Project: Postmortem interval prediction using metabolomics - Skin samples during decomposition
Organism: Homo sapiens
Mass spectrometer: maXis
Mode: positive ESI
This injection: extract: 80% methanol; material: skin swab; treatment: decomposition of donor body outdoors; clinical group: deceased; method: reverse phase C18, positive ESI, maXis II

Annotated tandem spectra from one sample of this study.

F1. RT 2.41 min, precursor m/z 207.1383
strong (>30%): 95.0861 [C7H11+] 123.0821 [C8H11O+] 189.1324 207.1375 [C13H19O2+ precursor]
medium (5-30%): 96.0854 107.0858 [C8H11+] 113.0587 [C6H9O2+] 123.0537 124.0808 135.1211 147.1161 [C11H15+] 149.0978 [C10H13O+] 161.1308 [C12H17+] 163.1019
Annotation: Ion formula C13H19O2+; adduct and structure open.

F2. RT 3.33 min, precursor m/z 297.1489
strong (>30%): 133.0646 [C9H9O+] 199.0762 [C13H11O2+] 279.1402 [C19H19O2+] 297.1468 [C19H21O3+ precursor]
medium (5-30%): 107.0497 [C7H7O+] 131.0492 [C9H7O+] 177.0924 [C11H13O2+] 191.0625 191.1061 [C12H15O2+] 211.0690 223.0774 [C15H11O2+] 225.0925 [C15H13O2+] 237.0882 280.1414
Annotation: Ion formula C19H21O3+; adduct and structure open.

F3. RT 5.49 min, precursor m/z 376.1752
strong (>30%): 149.0607 [C9H9O2+]
medium (5-30%): 105.0353 [C7H5O+] 125.1012 131.0912 149.0145 150.0644 229.1356 232.1610 267.0696 267.1502 359.1506 [C20H23O6+]
weak (<5%): 149.1397 215.1093 262.1377
Annotation: Ion formula C20H26NO6+; adduct and structure open.
Structure candidates for C20H22O6 [M+NH4]+, most likely first: Triethylene glycol dibenzoate, O=C(OCCOCCOCCOC(=O)c1ccccc1)c1ccccc1, p=0.10 | none of these, p=0.90
